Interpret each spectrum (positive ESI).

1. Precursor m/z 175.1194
MAJOR, > 40 %	60.0561 70.0655 [C4H8N+ (C2H7N3O2 lost)] 116.0709 [C5H10NO2+ (piece *CCCC(N)C(=O)O)] 175.1193 [precursor]
MODERATE, 10–40 %	113.0712 [C5H9N2O+ (CH6N2O lost)] 130.0979 [C5H12N3O+ (CH3NO lost)] 158.0926 [C6H12N3O2+ (NH3 lost)] 159.0766
MINOR, ≤ 10 %	71.0688 72.0811 [C4H10N+ (C2H5N3O2 lost)] 112.0759 112.0871 [C5H10N3+ (CH5NO2 lost)] 114.0553 115.0869 [C5H11N2O+ (CH4N2O lost)] 117.0742 157.1087 [C6H13N4O+ (H2O lost)] 159.9983
Annotation?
Level 2: Arginine | C6H14N4O2 | [M+H]+ | N=C(N)NCCCC(N)C(=O)O. (Organic acids and derivatives > Carboxylic acids and derivatives). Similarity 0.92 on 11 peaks. tR 0.2 min.

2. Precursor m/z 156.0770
MAJOR, > 40 %	110.0715 [C5H8N3+ histidine immonium]
MODERATE, 10–40 %	156.0770 [precursor]
MINOR, ≤ 10 %	74.0968 83.0606 93.0449 95.0605 [C5H7N2+ (CH3NO2 lost)] 111.0748 130.0633
Which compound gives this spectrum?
Best structure, with high confidence: histidine, NC(Cc1c[nH]cn1)C(=O)O (C6H9N3O2, [M+H]+). Class: Carboxylic acids and derivatives. (p = 0.91). tR 0.2 min.
Possible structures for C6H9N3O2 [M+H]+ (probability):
histidine, NC(Cc1c[nH]cn1)C(=O)O, p=0.91
none of these, p=0.09

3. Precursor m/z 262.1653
MAJOR, > 40 %	80.9481 82.9452 85.0286 [C4H5O2+ (C8H19NO3 lost)] 200.1288 [C10H18NO3+ (C2H6O2 lost)] 246.1341 [C11H20NO5+ (CH4 lost)] 262.1653 [precursor]
MODERATE, 10–40 %	60.0813 [C3H10N+] 72.0811 [C4H10N+ (C8H14O5 lost)] 86.0966 [C5H12N+ (C7H12O5 lost)] 135.0032 145.0498 [C6H9O4+ (C6H15NO lost)] 164.9210 216.1236 [C10H18NO4+ (C2H6O lost)] 218.1391 [C10H20NO4+ (C2H4O lost)] 244.1187
MINOR, ≤ 10 %	84.0810 [C5H10N+ (C7H14O5 lost)] 86.0320 90.9768 103.0389 [C4H7O3+ (C8H17NO2 lost)] 108.0423 118.0864 [C5H12NO2+ (C7H12O3 lost)] 127.0394 130.0865 [C6H12NO2+ (C6H12O3 lost)] 131.0582 132.1022 [C6H14NO2+ (C6H10O3 lost)] 134.0191 136.0760 [C8H10NO+ (C4H14O4 lost)] 141.9939 142.9391 144.1026 [C7H14NO2+ (C5H10O3 lost)] 198.1133 [C10H16NO3+ (C2H8O2 lost)] 206.0226 216.0342 216.9933 228.1233 [C11H18NO4+ (CH6O lost)]
What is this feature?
Fragments are those of a acylcarnitine. Mass fits CAR 5:0;O, C12H23NO5, as [M+H]+. tR 0.4 min.

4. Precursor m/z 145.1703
MAJOR, > 40 %	100.1122 [C6H14N+ (C2H7N lost)]
MODERATE, 10–40 %	84.9599 121.9665 123.9648
MINOR, ≤ 10 %	58.0657 [C3H8N+ (C5H13N lost)] 72.0811 [C4H10N+ (C4H11N lost)] 85.9632 86.9559 100.0245 100.0758 101.1156 102.0916 102.9704 103.9557 105.9541 115.1188 118.9678 122.0195 128.0197 128.1437 [C8H18N+ (NH3 lost)] 145.1702 [precursor]
Best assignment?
Ion C8H21N2+, likely [M+H]+ of C8H20N2; structure open. Class: Organonitrogen compounds. (p = 0.91). tR 0.1 min.
Possible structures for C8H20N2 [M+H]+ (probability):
N,N'-diethylbutane-1,4-diamine, CCNCCCCNCC, p=0.32
none of these, p=0.68

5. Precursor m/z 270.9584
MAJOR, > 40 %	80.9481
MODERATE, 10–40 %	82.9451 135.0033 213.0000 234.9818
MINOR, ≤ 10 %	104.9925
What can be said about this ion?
Not annotated. tR 0.3 min.

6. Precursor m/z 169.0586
MAJOR, > 40 %	124.0873 151.0481 [C5H8N2NaO2+ (H2O lost)] 152.0321 [C5H7NNaO3+ (NH3 lost)]
MODERATE, 10–40 %	109.0763
MINOR, ≤ 10 %	96.0683 97.0762 123.0555 124.0371 [C4H7NNaO2+ (CH3NO lost)] 125.0713 126.1029 147.0254 152.0512 153.0355 169.0586 [precursor]
Best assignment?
Best structure, with high confidence: Glutamine, NC(=O)CCC(N)C(=O)O (C5H10N2O3, [M+Na]+). Class: Carboxylic acids and derivatives. (p = 0.94). tR 0.3 min.
Possible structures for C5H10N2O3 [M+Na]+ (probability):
Glutamine, NC(=O)CCC(N)C(=O)O, p=0.94
none of these, p=0.06

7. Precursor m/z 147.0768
MAJOR, > 40 %	84.0446 [C4H6NO+ (CH5NO2 lost)] 130.0503 [C5H8NO3+ (NH3 lost)]
MODERATE, 10–40 %	84.0810 130.0867
MINOR, ≤ 10 %	80.9481 85.0479 88.9526 100.0758 101.0711 [C4H9N2O+ (CH2O2 lost)] 102.0552 [C4H8NO2+ (CH3NO lost)] 131.0534 147.0768 [precursor]
Best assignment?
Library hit: Glutamine; C5H10N2O3; [M+H]+; N=C(O)CCC(N)C(=O)O. Class: Organic acids and derivatives / Carboxylic acids and derivatives. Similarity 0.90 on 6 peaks. tR 0.5 min.

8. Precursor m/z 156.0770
MAJOR, > 40 %	110.0715 [C5H8N3+ histidine immonium] 156.0770 [precursor]
MODERATE, 10–40 %	106.9922 125.0029
MINOR, ≤ 10 %	53.9397 54.0850 58.0656 67.0547 72.0811 [C4H10N+ (C2N2O2 lost)] 78.9973 82.0289 83.0606 [C4H7N2+ (piece *Cc1c[nH]cn1)] 86.0965 93.0449 95.0606 [C5H7N2+ (CH3NO2 lost)] 95.0858 97.0078 97.0650 99.0555 100.1124 111.0749 111.9686 113.1074 114.0914 120.0237 126.9558 129.0642 133.9505 141.0536
What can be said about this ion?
Best structure, with high confidence: histidine, NC(Cc1c[nH]cn1)C(=O)O (C6H9N3O2, [M+H]+). Class: Carboxylic acids and derivatives. (p = 0.92). tR 0.7 min.
Possible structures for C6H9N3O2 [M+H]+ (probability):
histidine, NC(Cc1c[nH]cn1)C(=O)O, p=0.92
none of these, p=0.08

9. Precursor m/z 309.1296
MAJOR, > 40 %	80.9481 130.0502 [C5H8NO3+ (C6H13NO5 lost)] 135.0032 [C2H3N2O5+ (C9H18O3 lost)] 191.0407 208.0608 [C10H10NO4+ (CH11NO4 lost)] 225.0872 [C10H13N2O4+ (CH8O4 lost)] 273.1084 [C11H17N2O6+ (2 H2O lost)]
MODERATE, 10–40 %	81.0337 [C5H5O+] 82.9451 84.0810 [C5H10N+] 97.0286 [C5H5O2+] 128.0709 [C6H10NO2+ (C5H11NO6 lost)] 134.0192 191.0769 225.1235 226.0146 238.0712 [C11H12NO5+ (H9NO3 lost)] 274.0358 291.1190 [C11H19N2O7+ (H2O lost)]
MINOR, ≤ 10 %	84.0446 [C4H6NO+] 130.0866 [C6H12NO2+ (C5H9NO6 lost)] 132.9875 [C2HN2O5+ (C9H20O3 lost)] 142.0502 [C6H8NO3+ (C5H13NO5 lost)] 147.0767 [C5H11N2O3+ (C6H10O5 lost)] 157.0611 [C6H9N2O3+ (C5H12O5 lost)] 192.0662 [C10H10NO3+ (CH11NO5 lost)] 209.0644 209.0924 [C10H13N2O3+ (CH8O5 lost)] 226.0715 [C10H12NO5+ (CH9NO3 lost)] 226.0906 237.0872 [C11H13N2O4+ (H8O4 lost)] 256.0818 [C11H14NO6+ (2 H2O + NH3 lost)] 273.1443 274.1117 291.1546 309.1296 [precursor]
Annotation?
Ion C11H21N2O8+, likely [M+H]+ of C11H20N2O8; structure open. (p = 0.96). tR 0.3 min.
Possible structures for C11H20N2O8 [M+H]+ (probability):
NC(=O)CCC(NCC(=O)C(O)C(O)C(O)CO)C(=O)O, p=0.23
none of these, p=0.77

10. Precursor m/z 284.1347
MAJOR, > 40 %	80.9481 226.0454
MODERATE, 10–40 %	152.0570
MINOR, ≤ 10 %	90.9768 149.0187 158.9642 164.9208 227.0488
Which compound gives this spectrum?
No annotation. tR 0.4 min.

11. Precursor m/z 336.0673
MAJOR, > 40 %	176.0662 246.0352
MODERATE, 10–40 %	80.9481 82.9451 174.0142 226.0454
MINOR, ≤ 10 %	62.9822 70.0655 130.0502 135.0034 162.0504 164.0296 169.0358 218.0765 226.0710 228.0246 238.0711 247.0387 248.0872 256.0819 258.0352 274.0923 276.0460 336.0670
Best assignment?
Unassigned. tR 0.3 min.

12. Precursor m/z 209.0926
MAJOR, > 40 %	94.0653 [C6H8N+ (C4H5NO3 lost)] 136.0762 [C8H10NO+ (C2H3NO2 lost)] 146.0604 [C9H8NO+ (CH5NO2 lost)] 174.0553 [C10H8NO2+ (H2O + NH3 lost)] 192.0660 [C10H10NO3+ (NH3 lost)]
MODERATE, 10–40 %	74.0240 [C2H4NO2+ (C8H9NO lost)] 80.9481 82.9451 84.9599 87.0442 89.0598 103.0392 118.0654 [C8H8N+ (C2H5NO3 lost)] 120.0447 [C7H6NO+ (C3H7NO2 lost)] 150.0554 [C8H8NO2+ (C2H5NO lost)]
MINOR, ≤ 10 %	59.0497 60.0813 79.0952 95.0686 99.0078 [C4H3O3+ (C6H10N2 lost)] 100.0412 120.0812 125.9864 128.9545 137.0794 143.9975 146.0303 147.0636 151.0393 163.0868 [C9H11N2O+ (CH2O2 lost)] 163.0965 164.0706 [C9H10NO2+ (CH3NO lost)] 175.0589 192.1021 193.0695 209.0924 [precursor]
Best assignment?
Level 3: C10H12N2O3 | [M+H]+ | Kynurenine or isomer | Nc1ccccc1C(=O)CC(N)C(=O)O. Compound class: Organooxygen compounds. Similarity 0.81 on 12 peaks. tR 0.6 min.

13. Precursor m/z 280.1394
MAJOR, > 40 %	216.1233 [C10H18NO4+ (CH2O2 + H2O lost)] 244.1181 [C11H18NO5+ (2 H2O lost)] 262.1287 [C11H20NO6+ (H2O lost)]
MODERATE, 10–40 %	72.0811 [C4H10N+] 118.0864 [C5H12NO2+ (C6H10O5 lost)] 130.0866 [C6H12NO2+ (C5H10O5 lost)] 164.0295 164.9207 198.1130 [C10H16NO3+ (CH6O4 lost)] 234.1338 [C10H20NO5+ (CH2O2 lost)] 263.1321
MINOR, ≤ 10 %	69.0339 80.9480 82.9451 84.0809 [C5H10N+ (C6H12O7 lost)] 85.0285 96.9219 97.0285 [C5H5O2+ (C6H17NO5 lost)] 102.0915 [C5H12NO+ (C6H10O6 lost)] 120.0034 127.0392 [C6H7O3+ (C5H15NO4 lost)] 143.0579 150.0777 150.0915 161.0684 162.0502 196.0973 [C10H14NO3+ (CH8O4 lost)] 217.1267 222.8792 234.9816 245.1218 246.0974 280.1393 [precursor]
Identity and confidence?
Ion C11H22NO7+, likely [M+H]+ of C11H21NO7; structure open. Class: Carboxylic acids and derivatives. (p = 0.98). tR 0.3 min.
Possible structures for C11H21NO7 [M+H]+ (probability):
N-(1-Deoxy-1-fructosyl)valine, CC(C)C(NCC1(O)OC(CO)C(O)C1O)C(=O)O, p=0.15
CC(C)C(NCC(=O)C(O)C(O)C(O)CO)C(=O)O, p=0.08
N-(1-deoxy-fructopyranos-1-yl)-valine betaine, CC(C)C(NCC1(O)OCC(O)C(O)C1O)C(=O)O, p=0.07
none of these, p=0.70

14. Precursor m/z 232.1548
MAJOR, > 40 %	85.0286 [C4H5O2+ (C7H17NO2 lost)] 232.1546 [precursor]
MODERATE, 10–40 %	173.0812 [C8H13O4+ (C3H9N lost)]
MINOR, ≤ 10 %	60.0813 [C3H10N+ (C8H12O4 lost)] 86.0319 144.1022 [C7H14NO2+ (C4H8O2 lost)] 164.9209
Which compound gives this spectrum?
CAR 4:0, C11H21NO4, [M+H]+ (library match). Class: acylcarnitine. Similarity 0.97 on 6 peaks. tR 0.6 min.

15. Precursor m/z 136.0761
MAJOR, > 40 %	91.0544 [C7H7+ (CH3NO lost)] 119.0495 [C8H7O+ (NH3 lost)] 136.0762 [precursor]
MINOR, ≤ 10 %	87.1000 92.0577 94.0401 107.0493 109.0651 110.0351 118.0654 119.0164 120.0529
Annotation?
Ion formula C8H10NO+; adduct and structure open. May be an in-source fragment. (p = 1.00). tR 0.4 min.

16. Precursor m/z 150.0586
MAJOR, > 40 %	56.0500 [C3H6N+ (C2H6O2S lost)] 104.0530 [C4H10NS+ (CH2O2 lost)] 128.0196 133.0322 [C5H9O2S+ (NH3 lost)]
MODERATE, 10–40 %	61.0112 [C2H5S+ (C3H7NO2 lost)] 62.9822 82.9451 86.0602 87.0265 [C4H7S+ (CH5NO2 lost)] 100.0245 102.0551 [C4H8NO2+ (CH4S lost)] 120.0035 150.0588 [precursor]
MINOR, ≤ 10 %	57.0534 68.9825 74.0240 [C2H4NO2+ (C3H8S lost)] 74.0604 [C3H8NO+ (C2H4OS lost)] 82.0140 84.0446 [C4H6NO+ (CH6OS lost)] 85.0286 [C4H5O2+ (CH7NS lost)] 86.9929 105.0035 105.0564 110.0089 118.0352 132.0544 134.0354 146.0301
Best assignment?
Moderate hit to Methionine, CSCCC(N)C(=O)O; C5H11NO2S as [M+H]+. The formula is firmer than the structure. Belongs to Carboxylic acids and derivatives. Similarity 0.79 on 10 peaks. tR 0.3 min.

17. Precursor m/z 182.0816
MAJOR, > 40 %	136.0762 [C8H10NO+ (CH2O2 lost)] 165.0549 [C9H9O3+ (NH3 lost)]
MODERATE, 10–40 %	113.9640 119.0495 [C8H7O+ (CH5NO2 lost)] 123.0443 [C7H7O2+ (C2H5NO lost)] 147.0444 [C9H7O2+ (H2O + NH3 lost)]
MINOR, ≤ 10 %	56.0500 72.0811 91.0543 [C7H7+ (C2H5NO3 lost)] 95.0493 [C6H7O+ (C3H5NO2 lost)] 124.0478 125.0213 131.9748 137.0462 137.0795 141.9591 159.9694 166.0583 182.0803 [precursor]
Annotation?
Neutral formula C9H11NO3 ([M+H]+); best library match Tyrosine, SMILES NC(Cc1ccc(O)cc1)C(=O)O. Belongs to Organic acids and derivatives > Carboxylic acids and derivatives. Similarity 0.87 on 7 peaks. tR 0.3 min.

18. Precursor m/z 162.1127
MAJOR, > 40 %	162.1127 [precursor]
MODERATE, 10–40 %	60.0813 [C3H10N+ (C4H6O3 lost)] 103.0391 [C4H7O3+ (C3H9N lost)]
MINOR, ≤ 10 %	55.0184 58.0656 [C3H8N+ (C4H8O3 lost)] 58.9955 61.0846 62.9822 73.0109 84.0810 84.9599 85.0286 [C4H5O2+ (C3H11NO lost)] 99.0265 102.0915 [C5H12NO+ (C2H4O2 lost)] 102.9704 104.0425 116.0531 120.0035 130.0867 144.0660 145.0321 147.0480
Best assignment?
Ion formula C7H16NO3+; adduct and structure open. (p = 1.00). tR 0.4 min.

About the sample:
Sample origin: Homo sapiens
Mass spectrometer: Q Exactive
Material: serum
Study: U19 T1000 Serum Untargeted Metabolomics
MassIVE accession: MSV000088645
